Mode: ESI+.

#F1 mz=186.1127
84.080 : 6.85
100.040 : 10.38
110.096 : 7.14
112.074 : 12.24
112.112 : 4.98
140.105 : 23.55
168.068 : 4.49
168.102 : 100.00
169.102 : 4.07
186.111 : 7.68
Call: Ion C9H16NO3+, likely [M+H]+ of C9H15NO3; structure open. RT 1.9 min.
Possible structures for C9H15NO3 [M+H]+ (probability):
  4-oxo-4-piperidin-1-ylbutanoic acid, O=C(O)CCC(=O)N1CCCCC1, p=35%
  something else, p=65%
Fragment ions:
  186.111 C9H16NO3+ (precursor)
  168.102 C9H14NO2+ loss of H2O
  140.105 C8H14NO+ loss of CH2O2
  112.112 C7H14N+ loss of C2H2O3
  112.074 C6H10NO+ loss of C3H6O2
  110.096 C7H12N+ loss of C2H4O3
  100.040 C4H6NO2+ loss of C5H10O
  84.080 C5H10N+ loss of C4H6O3

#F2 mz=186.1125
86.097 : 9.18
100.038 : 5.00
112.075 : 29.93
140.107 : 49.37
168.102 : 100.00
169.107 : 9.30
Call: Ion C9H16NO3+, likely [M+H]+ of C9H15NO3; structure open. RT 1.9 min.
Possible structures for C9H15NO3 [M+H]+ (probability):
  4-oxo-4-piperidin-1-ylbutanoic acid, O=C(O)CCC(=O)N1CCCCC1, p=35%
  something else, p=65%
Fragment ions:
  168.102 C9H14NO2+ loss of H2O
  140.107 C8H14NO+ loss of CH2O2
  112.075 C6H10NO+ loss of C3H6O2
  100.038 C4H6NO2+ loss of C5H10O
  86.097 C5H12N+ loss of C4H4O3

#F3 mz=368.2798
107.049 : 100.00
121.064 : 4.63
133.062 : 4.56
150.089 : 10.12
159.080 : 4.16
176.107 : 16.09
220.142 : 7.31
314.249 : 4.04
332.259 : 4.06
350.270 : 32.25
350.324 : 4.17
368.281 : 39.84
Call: Composition C21H38NO4+; not identified further. RT 2.5 min.
Fragment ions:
  368.281 C21H38NO4+ (precursor)
  350.270 C21H36NO3+ loss of H2O
  332.259 C21H34NO2+ loss of 2 H2O
  314.249 C21H32NO+ loss of 3 H2O
  176.107 C11H14NO+ loss of C10H24O3
  159.080 C11H11O+
  121.064 C8H9O+
  107.049 C7H7O+

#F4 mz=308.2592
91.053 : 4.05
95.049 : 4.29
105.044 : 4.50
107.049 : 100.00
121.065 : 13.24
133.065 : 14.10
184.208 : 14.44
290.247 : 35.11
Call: Ion C19H34NO2+, likely [M+H]+ of C19H33NO2; structure open. RT 3.0 min.
Possible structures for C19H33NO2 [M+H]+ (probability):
  CCCCCCCCCCC(O)C(N)Cc1ccc(O)cc1 (in silico), p=20%
  something else, p=80%
Fragment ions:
  290.247 C19H32NO+ loss of H2O
  184.208 C12H26N+ loss of C7H8O2
  133.065 C9H9O+ loss of C10H25NO
  121.065 C8H9O+ loss of C11H25NO
  107.049 C7H7O+
  95.049 C6H7O+
  91.053 C7H7+

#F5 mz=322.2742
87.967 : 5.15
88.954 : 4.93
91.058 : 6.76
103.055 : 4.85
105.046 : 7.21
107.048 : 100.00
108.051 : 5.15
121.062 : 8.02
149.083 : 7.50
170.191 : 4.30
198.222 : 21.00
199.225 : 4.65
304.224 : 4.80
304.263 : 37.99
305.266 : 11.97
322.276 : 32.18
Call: Composition C20H36NO2+; not identified further. RT 3.1 min.
Possible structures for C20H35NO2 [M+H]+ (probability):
  Vitroprocine C, CCCCCCCCCCCC(O)C(N)Cc1ccc(O)cc1, p=16%
  something else, p=84%
Fragment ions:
  322.276 C20H36NO2+ (precursor)
  304.263 C20H34NO+ loss of H2O
  198.222 C13H28N+ loss of C7H8O2
  170.191 C11H24N+ loss of C9H12O2
  107.048 C7H7O+
  103.055 C8H7+

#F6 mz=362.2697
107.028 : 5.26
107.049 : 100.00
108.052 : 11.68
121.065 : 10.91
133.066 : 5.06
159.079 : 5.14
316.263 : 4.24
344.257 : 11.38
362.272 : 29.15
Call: Composition C22H36NO3+; not identified further. RT 3.6 min.
Fragment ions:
  362.272 C22H36NO3+ (precursor)
  344.257 C22H34NO2+ loss of H2O
  316.263 C21H34NO+ loss of CH2O2
  133.066 C9H9O+
  121.065 C8H9O+
  107.049 C7H7O+

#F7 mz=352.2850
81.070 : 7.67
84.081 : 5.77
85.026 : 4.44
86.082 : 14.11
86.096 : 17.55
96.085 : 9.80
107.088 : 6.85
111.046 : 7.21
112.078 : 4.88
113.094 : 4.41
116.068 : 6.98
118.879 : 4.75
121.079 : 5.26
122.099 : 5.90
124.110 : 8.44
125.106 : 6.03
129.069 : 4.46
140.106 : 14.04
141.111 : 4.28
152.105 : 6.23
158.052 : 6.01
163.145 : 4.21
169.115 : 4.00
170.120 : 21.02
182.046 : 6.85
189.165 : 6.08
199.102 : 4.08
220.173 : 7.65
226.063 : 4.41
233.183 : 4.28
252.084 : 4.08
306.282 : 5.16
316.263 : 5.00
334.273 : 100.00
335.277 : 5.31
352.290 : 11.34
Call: Composition C21H38NO3+; not identified further. RT 3.8 min.
Fragment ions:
  334.273 C21H36NO2+ loss of H2O
  316.263 C21H34NO+ loss of 2 H2O
  306.282 C20H36NO+ loss of CH2O2
  189.165 C14H21+ loss of C7H17NO3
  152.105 C9H14NO+
  140.106 C8H14NO+
  129.069 C10H9+
  124.110 C8H14N+
  113.094 C7H13O+
  86.096 C5H12N+
  84.081 C5H10N+
  81.070 C6H9+

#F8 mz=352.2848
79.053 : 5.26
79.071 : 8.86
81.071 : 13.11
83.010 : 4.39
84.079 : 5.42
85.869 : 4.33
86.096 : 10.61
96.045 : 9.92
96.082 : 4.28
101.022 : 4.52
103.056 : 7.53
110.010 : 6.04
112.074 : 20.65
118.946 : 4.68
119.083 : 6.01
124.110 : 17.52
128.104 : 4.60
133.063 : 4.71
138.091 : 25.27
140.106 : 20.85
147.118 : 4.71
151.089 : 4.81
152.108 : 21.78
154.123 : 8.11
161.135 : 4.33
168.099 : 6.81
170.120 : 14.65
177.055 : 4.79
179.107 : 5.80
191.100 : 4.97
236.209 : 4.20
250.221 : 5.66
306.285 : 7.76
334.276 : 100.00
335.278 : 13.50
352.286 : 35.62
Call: Composition C21H38NO3+; not identified further. RT 3.8 min.
Fragment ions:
  352.286 C21H38NO3+ (precursor)
  334.276 C21H36NO2+ loss of H2O
  179.107 C11H15O2+ loss of C10H23NO
  170.120 C9H16NO2+ loss of C12H22O
  154.123 C9H16NO+ loss of C12H22O2
  152.108 C9H14NO+
  147.118 C11H15+
  140.106 C8H14NO+
  138.091 C8H12NO+
  133.063 C9H9O+
  112.074 C6H10NO+
  103.056 C8H7+
  101.022 C4H5O3+
  96.082 C6H10N+
  96.045 C5H6NO+
  86.096 C5H12N+
  84.079 C5H10N+
  81.071 C6H9+
  79.053 C6H7+

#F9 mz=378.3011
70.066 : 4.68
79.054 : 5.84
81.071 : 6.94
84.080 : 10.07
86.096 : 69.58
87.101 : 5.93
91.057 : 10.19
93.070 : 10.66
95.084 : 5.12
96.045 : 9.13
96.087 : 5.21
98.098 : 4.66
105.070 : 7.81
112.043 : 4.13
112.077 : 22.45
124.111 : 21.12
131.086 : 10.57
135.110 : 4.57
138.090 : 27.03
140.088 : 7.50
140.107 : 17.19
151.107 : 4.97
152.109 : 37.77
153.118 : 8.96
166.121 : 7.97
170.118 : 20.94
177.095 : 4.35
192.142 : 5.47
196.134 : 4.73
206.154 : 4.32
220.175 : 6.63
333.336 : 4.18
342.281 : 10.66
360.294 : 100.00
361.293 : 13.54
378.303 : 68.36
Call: Composition C23H40NO3+; not identified further. RT 3.9 min.
Fragment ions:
  378.303 C23H40NO3+ (precursor)
  360.294 C23H38NO2+ loss of H2O
  342.281 C23H36NO+ loss of 2 H2O
  206.154 C13H20NO+ loss of C10H20O2
  196.134 C11H18NO2+ loss of C12H22O
  170.118 C9H16NO2+
  166.121 C10H16NO+
  152.109 C9H14NO+
  140.107 C8H14NO+
  138.090 C8H12NO+
  131.086 C10H11+
  124.111 C8H14N+
  112.077 C6H10NO+
  105.070 C8H9+
  98.098 C6H12N+
  96.045 C5H6NO+
  93.070 C7H9+
  86.096 C5H12N+
  84.080 C5H10N+
  81.071 C6H9+
  79.054 C6H7+
  70.066 C4H8N+

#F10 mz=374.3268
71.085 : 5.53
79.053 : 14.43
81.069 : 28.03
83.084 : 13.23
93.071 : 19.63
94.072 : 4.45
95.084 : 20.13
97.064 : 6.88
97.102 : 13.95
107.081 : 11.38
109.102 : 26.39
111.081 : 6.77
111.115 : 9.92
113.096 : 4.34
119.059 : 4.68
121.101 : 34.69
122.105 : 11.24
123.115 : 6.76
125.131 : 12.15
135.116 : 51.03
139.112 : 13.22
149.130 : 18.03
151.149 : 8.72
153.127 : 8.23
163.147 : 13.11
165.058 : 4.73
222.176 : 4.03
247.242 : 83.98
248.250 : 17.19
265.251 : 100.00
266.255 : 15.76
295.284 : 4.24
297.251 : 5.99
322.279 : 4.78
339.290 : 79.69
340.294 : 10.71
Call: Ion C21H44NO4+, likely [M+NH4]+ of C21H40O4; structure open. Likely class: Glycerolipids. RT 4.6 min.
Fragment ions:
  339.290 C21H39O3+ loss of H2O + NH3
  265.251 C18H33O+ loss of C3H11NO3
  247.242 C18H31+ loss of C3H13NO4
  163.147 C12H19+
  153.127 C10H17O+
  151.149 C11H19+
  139.112 C9H15O+
  135.116 C10H15+
  125.131 C9H17+
  123.115 C9H15+
  121.101 C9H13+
  113.096 C7H13O+
  111.115 C8H15+
  111.081 C7H11O+
  109.102 C8H13+
  97.102 C7H13+
  97.064 C6H9O+
  95.084 C7H11+
  93.071 C7H9+
  83.084 C6H11+
  81.069 C6H9+
  79.053 C6H7+
  71.085 C5H11+

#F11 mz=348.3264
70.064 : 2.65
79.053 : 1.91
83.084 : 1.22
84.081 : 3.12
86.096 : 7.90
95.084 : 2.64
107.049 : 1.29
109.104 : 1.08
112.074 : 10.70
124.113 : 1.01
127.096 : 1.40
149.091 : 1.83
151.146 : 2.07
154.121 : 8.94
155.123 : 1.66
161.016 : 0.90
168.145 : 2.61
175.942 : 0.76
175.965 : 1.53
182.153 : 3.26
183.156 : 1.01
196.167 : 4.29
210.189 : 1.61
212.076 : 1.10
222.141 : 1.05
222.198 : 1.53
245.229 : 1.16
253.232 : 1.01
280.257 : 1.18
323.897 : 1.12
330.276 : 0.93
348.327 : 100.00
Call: Composition C23H42NO+; not identified further. Likely class: Piperidines. RT 5.2 min.
Fragment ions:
  348.327 C23H42NO+ (precursor)
  245.229 C18H29+ loss of C5H13NO
  182.153 C11H20NO+ loss of C12H22
  154.121 C9H16NO+ loss of C14H26
  124.113 C8H14N+
  112.074 C6H10NO+
  107.049 C7H7O+
  95.084 C7H11+
  86.096 C5H12N+
  84.081 C5H10N+
  79.053 C6H7+
  70.064 C4H8N+

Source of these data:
Instrument: Maxis II HD Bruker q-TOF
Study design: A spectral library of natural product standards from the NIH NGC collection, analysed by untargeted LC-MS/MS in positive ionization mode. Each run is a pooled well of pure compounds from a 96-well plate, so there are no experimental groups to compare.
Preparation in this study: Pooled pure compounds per plate column, analysed by LC-ESI-MS/MS on a Maxis II HD Bruker q-TOF in positive mode with one LC method.
Material: (2R,3R,6R)-5-[(1E,3E)-hepta-1,3-dienyl]-2,3-dihydroxy-6-(hydroxymethyl)cyclohexan-1-one
Run type: standard
Title: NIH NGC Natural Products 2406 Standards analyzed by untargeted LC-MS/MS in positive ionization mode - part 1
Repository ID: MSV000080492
